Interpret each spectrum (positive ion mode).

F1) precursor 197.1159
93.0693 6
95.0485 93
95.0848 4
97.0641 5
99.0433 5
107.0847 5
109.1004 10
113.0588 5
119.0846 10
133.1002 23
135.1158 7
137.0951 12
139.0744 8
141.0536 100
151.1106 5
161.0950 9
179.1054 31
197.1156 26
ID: Composition C11H17O3+; not identified further. Estimated probability 1.00. Retention 3.4 min.
Fragment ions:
- 197.1156 = precursor
- 179.1054 = C11H15O2+ loss of H2O
- 161.0950 = C11H13O+ loss of 2 H2O
- 151.1106 = C10H15O+ loss of CH2O2
- 141.0536 = C7H9O3+ loss of C4H8
- 139.0744 = C8H11O2+ loss of C3H6O
- 137.0951 = C9H13O+ loss of C2H4O2
- 135.1158 = C10H15+ loss of CH2O3
- 133.1002 = C10H13+ loss of CH2O2 + H2O
- 119.0846 = C9H11+ loss of C2H6O3
- 113.0588 = C6H9O2+ loss of C5H8O
- 109.1004 = C8H13+ loss of C3H4O3
- 107.0847 = C8H11+ loss of C3H6O3
- 99.0433 = C5H7O2+ loss of C6H10O
- 97.0641 = C6H9O+
- 95.0848 = C7H11+
- 95.0485 = C6H7O+
- 93.0693 = C7H9+

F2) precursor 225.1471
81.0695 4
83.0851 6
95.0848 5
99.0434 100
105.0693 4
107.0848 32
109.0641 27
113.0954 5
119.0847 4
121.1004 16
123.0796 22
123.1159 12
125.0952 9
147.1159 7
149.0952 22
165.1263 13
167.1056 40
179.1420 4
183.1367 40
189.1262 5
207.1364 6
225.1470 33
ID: Composition C13H21O3+; not identified further. Estimated probability 1.00. Retention 3.4 min.
Fragment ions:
- 225.1470 = precursor
- 207.1364 = C13H19O2+ loss of H2O
- 189.1262 = C13H17O+ loss of 2 H2O
- 183.1367 = C11H19O2+ loss of C2H2O
- 167.1056 = C10H15O2+ loss of C3H6O
- 165.1263 = C11H17O+ loss of C2H4O2
- 149.0952 = C10H13O+ loss of C3H8O2
- 147.1159 = C11H15+ loss of C2H6O3
- 125.0952 = C8H13O+
- 123.1159 = C9H15+
- 123.0796 = C8H11O+
- 121.1004 = C9H13+
- 113.0954 = C7H13O+
- 109.0641 = C7H9O+
- 107.0848 = C8H11+
- 99.0434 = C5H7O2+
- 95.0848 = C7H11+
- 83.0851 = C6H11+

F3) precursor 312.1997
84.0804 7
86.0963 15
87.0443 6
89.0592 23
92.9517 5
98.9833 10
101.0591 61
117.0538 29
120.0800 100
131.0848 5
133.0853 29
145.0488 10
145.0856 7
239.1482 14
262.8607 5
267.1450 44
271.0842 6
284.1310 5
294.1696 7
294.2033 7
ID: Composition C13H30NO7+; not identified further. Estimated probability 1.00. Retention 3.1 min.
Fragment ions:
- 239.1482 = C10H23O6+ loss of C3H7NO
- 145.0856 = C7H13O3+
- 145.0488 = C6H9O4+
- 133.0853 = C6H13O3+
- 131.0848 = C10H11+
- 117.0538 = C5H9O3+
- 101.0591 = C5H9O2+
- 89.0592 = C4H9O2+
- 87.0443 = C4H7O2+

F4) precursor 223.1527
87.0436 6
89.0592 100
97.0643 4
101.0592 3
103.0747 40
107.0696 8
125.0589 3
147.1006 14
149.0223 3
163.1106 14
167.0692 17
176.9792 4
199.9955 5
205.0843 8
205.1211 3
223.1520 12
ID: Ion C10H23O5+, likely [M+H]+ of C10H22O5; structure open. Estimated probability 0.95. Retention 2.9 min.
Chance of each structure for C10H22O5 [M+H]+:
- CC(O)COC(C)COCCOCCO (in silico), p=16%
- 2-[2-[2-(2-hydroxyethoxy)ethoxy]propoxy]propan-1-ol, CC(CO)OCC(C)OCCOCCO, p=8%
- CC(CO)OC(C)COCCOCCO (in silico), p=3%
- something else, p=73%
Fragment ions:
- 223.1520 = precursor
- 147.1006 = C7H15O3+ loss of C3H8O2
- 107.0696 = C4H11O3+
- 103.0747 = C5H11O2+
- 89.0592 = C4H9O2+
- 87.0436 = C4H7O2+

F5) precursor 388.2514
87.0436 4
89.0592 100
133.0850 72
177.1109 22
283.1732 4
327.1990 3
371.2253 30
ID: [M+NH4]+ of C16H34O9: Octaethylene glycol, OCCOCCOCCOCCOCCOCCOCCOCCO. Estimated probability 0.91. Retention 3.4 min.
Chance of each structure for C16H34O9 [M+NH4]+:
- Octaethylene glycol, OCCOCCOCCOCCOCCOCCOCCOCCO, p=91%
- something else, p=9%
Fragment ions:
- 371.2253 = C16H35O9+ loss of NH3
- 177.1109 = C8H17O4+ (*CCOCCOCCOCCO)
- 133.0850 = C6H13O3+ (*CCOCCOCCO)
- 89.0592 = C4H9O2+ (*CCOCCO)
- 87.0436 = C4H7O2+

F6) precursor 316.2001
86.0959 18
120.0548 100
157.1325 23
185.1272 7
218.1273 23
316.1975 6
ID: Level 4: C18H25N3O2 | [M+H]+. Retention 3.3 min.
Fragment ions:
- 316.1975 = precursor
- 218.1273 = C12H16N3O+ loss of C6H10O
- 185.1272 = C9H17N2O2+
- 157.1325 = C8H17N2O+
- 120.0548 = C6H6N3+
- 86.0959 = C5H12N+

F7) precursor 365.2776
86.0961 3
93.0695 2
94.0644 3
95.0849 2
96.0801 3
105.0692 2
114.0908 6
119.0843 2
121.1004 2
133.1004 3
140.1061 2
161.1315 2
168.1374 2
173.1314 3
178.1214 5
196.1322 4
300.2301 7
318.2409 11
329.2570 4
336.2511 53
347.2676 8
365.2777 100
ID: Ion C21H37N2O3+, likely [M+H]+ of C21H36N2O3; structure open. Estimated probability 0.88. Retention 3.1 min.
Fragment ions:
- 365.2777 = precursor
- 347.2676 = C21H35N2O2+ loss of H2O
- 336.2511 = C20H34NO3+ loss of CH3N
- 329.2570 = C21H33N2O+ loss of 2 H2O
- 318.2409 = C20H32NO2+ loss of CH5NO
- 300.2301 = C20H30NO+ loss of CH7NO2
- 196.1322 = C11H18NO2+
- 178.1214 = C11H16NO+
- 173.1314 = C13H17+
- 168.1374 = C10H18NO+
- 133.1004 = C10H13+
- 121.1004 = C9H13+
- 119.0843 = C9H11+
- 114.0908 = C6H12NO+
- 96.0801 = C6H10N+
- 94.0644 = C6H8N+
- 86.0961 = C5H12N+

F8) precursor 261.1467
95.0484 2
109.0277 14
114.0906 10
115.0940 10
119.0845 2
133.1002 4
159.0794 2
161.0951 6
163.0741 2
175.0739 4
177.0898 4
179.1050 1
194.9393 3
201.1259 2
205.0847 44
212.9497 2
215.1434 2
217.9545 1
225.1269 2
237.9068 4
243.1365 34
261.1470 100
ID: Composition C16H21O3+; not identified further. Estimated probability 1.00. Retention 3.5 min.
Fragment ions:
- 261.1470 = precursor
- 243.1365 = C16H19O2+ loss of H2O
- 205.0847 = C12H13O3+ loss of C4H8
- 201.1259 = C14H17O+ loss of C2H4O2
- 177.0898 = C11H13O2+ loss of C5H8O
- 175.0739 = C11H11O2+ loss of C5H10O
- 163.0741 = C10H11O2+ loss of C6H10O
- 161.0951 = C11H13O+
- 133.1002 = C10H13+
- 119.0845 = C9H11+
- 109.0277 = C6H5O2+
- 95.0484 = C6H7O+

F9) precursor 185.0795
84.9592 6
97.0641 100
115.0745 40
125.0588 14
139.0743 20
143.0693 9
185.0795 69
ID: Composition C9H13O4+; not identified further. Estimated probability 0.99. Retention 3.5 min.
Fragment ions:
- 185.0795 = precursor
- 143.0693 = C7H11O3+ loss of C2H2O
- 139.0743 = C8H11O2+ loss of CH2O2
- 125.0588 = C7H9O2+ loss of C2H4O2
- 115.0745 = C6H11O2+ loss of C3H2O2
- 97.0641 = C6H9O+ loss of C3H4O3

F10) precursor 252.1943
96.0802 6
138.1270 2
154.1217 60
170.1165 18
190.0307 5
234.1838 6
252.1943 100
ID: Composition C15H26NO2+; not identified further. Estimated probability 0.99. Retention 3.5 min.
Fragment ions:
- 252.1943 = precursor
- 234.1838 = C15H24NO+ loss of H2O
- 170.1165 = C9H16NO2+ loss of C6H10
- 154.1217 = C9H16NO+ loss of C6H10O
- 96.0802 = C6H10N+

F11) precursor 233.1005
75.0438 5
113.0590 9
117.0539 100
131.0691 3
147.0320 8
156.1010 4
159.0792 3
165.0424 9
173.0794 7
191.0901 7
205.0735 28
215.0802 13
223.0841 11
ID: Composition C10H17O6+; not identified further. May be an in-source fragment. Estimated probability 0.94. Retention 2.9 min.
Fragment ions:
- 191.0901 = C8H15O5+ loss of C2H2O
- 173.0794 = C8H13O4+ loss of C2H4O2
- 117.0539 = C5H9O3+
- 113.0590 = C6H9O2+
- 75.0438 = C3H7O2+

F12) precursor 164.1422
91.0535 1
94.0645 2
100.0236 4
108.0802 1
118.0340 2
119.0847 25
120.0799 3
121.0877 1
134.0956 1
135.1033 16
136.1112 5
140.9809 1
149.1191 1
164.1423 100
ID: Ion C11H18N+, likely [M+H]+ of C11H17N; structure open. Estimated probability 0.97. Retention 3.1 min.
Fragment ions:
- 164.1423 = precursor
- 136.1112 = C9H14N+ loss of C2H4
- 135.1033 = C9H13N+•
- 134.0956 = C9H12N+ loss of C2H6
- 120.0799 = C8H10N+ loss of C3H8
- 119.0847 = C9H11+ loss of C2H7N
- 94.0645 = C6H8N+ loss of C5H10
- 91.0535 = C7H7+ loss of C4H11N

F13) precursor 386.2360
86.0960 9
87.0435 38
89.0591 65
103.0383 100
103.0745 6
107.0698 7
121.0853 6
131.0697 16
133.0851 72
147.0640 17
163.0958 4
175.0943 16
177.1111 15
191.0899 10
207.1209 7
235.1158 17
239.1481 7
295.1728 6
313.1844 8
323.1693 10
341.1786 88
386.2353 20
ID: Ion C16H36NO9+, likely [M+NH4]+ of C16H32O9; structure open. Estimated probability 0.97. Retention 3.1 min.
Chance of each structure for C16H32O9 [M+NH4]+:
- CCOC(=O)COCCOCCOCCOCCOCCOCCO, p=14%
- something else, p=86%
Fragment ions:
- 386.2353 = precursor
- 341.1786 = C14H29O9+ loss of C2H7N
- 313.1844 = C13H29O8+ loss of C3H7NO
- 295.1728 = C13H27O7+ loss of C3H9NO2
- 239.1481 = C10H23O6+
- 207.1209 = C9H19O5+
- 191.0899 = C8H15O5+
- 177.1111 = C8H17O4+
- 163.0958 = C7H15O4+
- 147.0640 = C6H11O4+
- 133.0851 = C6H13O3+
- 131.0697 = C6H11O3+
- 121.0853 = C5H13O3+
- 107.0698 = C4H11O3+
- 103.0745 = C5H11O2+
- 103.0383 = C4H7O3+
- 89.0591 = C4H9O2+
- 87.0435 = C4H7O2+

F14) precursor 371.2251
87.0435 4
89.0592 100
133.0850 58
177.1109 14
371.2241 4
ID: Composition C16H35O9+; not identified further. Estimated probability 0.99. Retention 3.4 min.
Fragment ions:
- 371.2241 = precursor
- 177.1109 = C8H17O4+
- 133.0850 = C6H13O3+
- 89.0592 = C4H9O2+

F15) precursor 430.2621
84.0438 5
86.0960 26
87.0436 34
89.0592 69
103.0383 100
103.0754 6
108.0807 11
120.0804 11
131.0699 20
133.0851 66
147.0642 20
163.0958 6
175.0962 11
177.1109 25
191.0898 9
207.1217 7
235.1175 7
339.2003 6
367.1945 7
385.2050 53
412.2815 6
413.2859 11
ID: Composition C18H40NO10+; not identified further. Estimated probability 0.97. Retention 3.5 min.
Fragment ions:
- 385.2050 = C16H33O10+ loss of C2H7N
- 367.1945 = C16H31O9+ loss of C2H9NO
- 339.2003 = C15H31O8+ loss of C3H9NO2
- 207.1217 = C9H19O5+
- 191.0898 = C8H15O5+
- 177.1109 = C8H17O4+
- 175.0962 = C8H15O4+
- 163.0958 = C7H15O4+
- 147.0642 = C6H11O4+
- 133.0851 = C6H13O3+
- 131.0699 = C6H11O3+
- 103.0754 = C5H11O2+
- 103.0383 = C4H7O3+
- 89.0592 = C4H9O2+
- 87.0436 = C4H7O2+

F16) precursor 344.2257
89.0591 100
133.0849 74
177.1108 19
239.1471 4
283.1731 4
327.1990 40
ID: [M+NH4]+ of C14H30O8: heptaethylene glycol, OCCOCCOCCOCCOCCOCCOCCO. Likely class: Organooxygen compounds. Estimated probability 0.96. Retention 3.1 min.
Chance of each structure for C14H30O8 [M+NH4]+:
- heptaethylene glycol, OCCOCCOCCOCCOCCOCCOCCO, p=96%
- something else, p=4%
Fragment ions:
- 327.1990 = C14H31O8+ loss of NH3
- 177.1108 = C8H17O4+ (*CCOCCOCCOCCO)
- 133.0849 = C6H13O3+ (*CCOCCOCCO)
- 89.0591 = C4H9O2+ (*CCOCCO)

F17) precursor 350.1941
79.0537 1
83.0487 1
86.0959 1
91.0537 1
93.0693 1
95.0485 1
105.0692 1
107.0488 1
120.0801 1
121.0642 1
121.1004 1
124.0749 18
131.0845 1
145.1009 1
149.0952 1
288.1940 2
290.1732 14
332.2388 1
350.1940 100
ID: Ion formula probably C19H28NO5+. Estimated probability 0.86. Retention 3.3 min.
Fragment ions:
- 350.1940 = precursor
- 290.1732 = C17H24NO3+ loss of C2H4O2
- 288.1940 = C18H26NO2+ loss of CH2O3
- 131.0845 = C10H11+
- 124.0749 = C7H10NO+
- 120.0801 = C8H10N+
- 105.0692 = C8H9+
- 95.0485 = C6H7O+
- 93.0693 = C7H9+
- 91.0537 = C7H7+
- 86.0959 = C5H12N+
- 79.0537 = C6H7+

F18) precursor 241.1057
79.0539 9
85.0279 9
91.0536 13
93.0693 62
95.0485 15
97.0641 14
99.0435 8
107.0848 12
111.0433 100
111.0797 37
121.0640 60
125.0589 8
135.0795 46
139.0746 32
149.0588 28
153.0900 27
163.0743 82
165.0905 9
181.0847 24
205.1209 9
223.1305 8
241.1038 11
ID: Composition C12H17O5+; not identified further. Estimated probability 1.00. Retention 3.6 min.
Fragment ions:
- 241.1038 = precursor
- 181.0847 = C10H13O3+ loss of C2H4O2
- 165.0905 = C10H13O2+ loss of C2H4O3
- 163.0743 = C10H11O2+ loss of C2H6O3
- 153.0900 = C9H13O2+ loss of C3H4O3
- 149.0588 = C9H9O2+ loss of C3H8O3
- 139.0746 = C8H11O2+
- 135.0795 = C9H11O+
- 125.0589 = C7H9O2+
- 121.0640 = C8H9O+
- 111.0797 = C7H11O+
- 111.0433 = C6H7O2+
- 107.0848 = C8H11+
- 99.0435 = C5H7O2+
- 97.0641 = C6H9O+
- 95.0485 = C6H7O+
- 93.0693 = C7H9+
- 91.0536 = C7H7+
- 85.0279 = C4H5O2+
- 79.0539 = C6H7+

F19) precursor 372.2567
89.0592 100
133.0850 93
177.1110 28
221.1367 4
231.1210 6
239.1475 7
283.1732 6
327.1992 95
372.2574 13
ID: Ion C16H38NO8+, likely [M+NH4]+ of C16H34O8; structure open. Estimated probability 0.95. Retention 3.0 min.
Chance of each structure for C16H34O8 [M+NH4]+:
- CCOCCOCCOCCOCCOCCOCCOCCO, p=20%
- something else, p=80%
Fragment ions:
- 372.2574 = precursor
- 327.1992 = C14H31O8+ loss of C2H7N
- 283.1732 = C12H27O7+ loss of C4H11NO
- 239.1475 = C10H23O6+
- 177.1110 = C8H17O4+
- 133.0850 = C6H13O3+
- 89.0592 = C4H9O2+

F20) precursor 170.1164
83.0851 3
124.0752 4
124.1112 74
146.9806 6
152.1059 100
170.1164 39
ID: Composition C9H16NO2+; not identified further. Estimated probability 1.00. Retention 3.1 min.
Fragment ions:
- 170.1164 = precursor
- 152.1059 = C9H14NO+ loss of H2O
- 124.1112 = C8H14N+ loss of CH2O2

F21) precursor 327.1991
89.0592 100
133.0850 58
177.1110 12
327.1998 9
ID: Composition C14H31O8+; not identified further. Estimated probability 1.00. Retention 3.1 min.
Fragment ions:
- 327.1998 = precursor
- 177.1110 = C8H17O4+
- 133.0850 = C6H13O3+
- 89.0592 = C4H9O2+

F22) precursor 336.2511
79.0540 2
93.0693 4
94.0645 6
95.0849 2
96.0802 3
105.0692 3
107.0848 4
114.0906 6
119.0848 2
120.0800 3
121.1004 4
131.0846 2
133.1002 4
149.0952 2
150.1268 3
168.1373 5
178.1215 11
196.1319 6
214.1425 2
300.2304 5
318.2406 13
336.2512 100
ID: Composition C20H34NO3+; not identified further. Estimated probability 1.00. Retention 3.0 min.
Fragment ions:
- 336.2512 = precursor
- 318.2406 = C20H32NO2+ loss of H2O
- 300.2304 = C20H30NO+ loss of 2 H2O
- 214.1425 = C11H20NO3+
- 196.1319 = C11H18NO2+
- 178.1215 = C11H16NO+
- 168.1373 = C10H18NO+
- 150.1268 = C10H16N+
- 149.0952 = C10H13O+
- 133.1002 = C10H13+
- 131.0846 = C10H11+
- 121.1004 = C9H13+
- 120.0800 = C8H10N+
- 119.0848 = C9H11+
- 114.0906 = C6H12NO+
- 107.0848 = C8H11+
- 105.0692 = C8H9+
- 96.0802 = C6H10N+
- 95.0849 = C7H11+
- 94.0645 = C6H8N+
- 93.0693 = C7H9+
- 79.0540 = C6H7+

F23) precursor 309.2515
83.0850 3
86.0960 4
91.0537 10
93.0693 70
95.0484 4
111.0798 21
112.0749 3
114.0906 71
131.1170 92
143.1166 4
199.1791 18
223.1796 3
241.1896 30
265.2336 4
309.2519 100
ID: Composition C18H33N2O2+; not identified further. Estimated probability 0.99. Retention 3.4 min.
Fragment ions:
- 309.2519 = precursor
- 241.1896 = C13H25N2O2+ loss of C5H8
- 199.1791 = C11H23N2O+
- 143.1166 = C7H15N2O+
- 131.1170 = C6H15N2O+
- 114.0906 = C6H12NO+
- 111.0798 = C7H11O+
- 95.0484 = C6H7O+
- 93.0693 = C7H9+
- 91.0537 = C7H7+

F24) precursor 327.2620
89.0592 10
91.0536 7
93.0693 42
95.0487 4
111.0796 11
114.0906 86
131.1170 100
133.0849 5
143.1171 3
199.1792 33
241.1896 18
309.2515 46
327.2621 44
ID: Ion C18H35N2O3+, likely [M+H]+ of C18H34N2O3; structure open. Estimated probability 0.76. Retention 3.4 min.
Fragment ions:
- 327.2621 = precursor
- 309.2515 = C18H33N2O2+ loss of H2O
- 241.1896 = C13H25N2O2+ loss of C5H10O
- 199.1792 = C11H23N2O+
- 131.1170 = C6H15N2O+
- 114.0906 = C6H12NO+
- 111.0796 = C7H11O+
- 93.0693 = C7H9+
- 91.0536 = C7H7+

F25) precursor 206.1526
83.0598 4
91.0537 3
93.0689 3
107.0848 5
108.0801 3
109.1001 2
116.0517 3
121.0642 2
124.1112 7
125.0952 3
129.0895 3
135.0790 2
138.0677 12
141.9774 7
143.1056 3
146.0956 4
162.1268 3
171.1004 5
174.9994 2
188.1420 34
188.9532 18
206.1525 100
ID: Composition C13H20NO+; not identified further. Estimated probability 0.92. Retention 3.3 min.
Fragment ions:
- 206.1525 = precursor
- 188.1420 = C13H18N+ loss of H2O
- 162.1268 = C11H16N+ loss of C2H4O
- 146.0956 = C10H12N+ loss of C3H8O
- 135.0790 = C9H11O+ loss of C4H9N
- 125.0952 = C8H13O+ loss of C5H7N
- 124.1112 = C8H14N+ loss of C5H6O
- 121.0642 = C8H9O+ loss of C5H11N
- 109.1001 = C8H13+ loss of C5H7NO
- 108.0801 = C7H10N+ loss of C6H10O
- 107.0848 = C8H11+ loss of C5H9NO
- 93.0689 = C7H9+
- 91.0537 = C7H7+

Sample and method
Source given for the study: environmental samples
MS platform: Q Exactive
Preparation in this study: Seawater DOM extracted by PPL solid-phase extraction; aerosol samples collected on filters; LC-MS/MS on Q Exactive; 10 uL injection for DOM.
Material: sea spray aerosol
Bloom: 3
Setting: BEAST 2018 mesocosm experiment
Data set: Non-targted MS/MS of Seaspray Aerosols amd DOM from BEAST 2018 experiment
Keywords: DOM, Seaspray, Aerosol
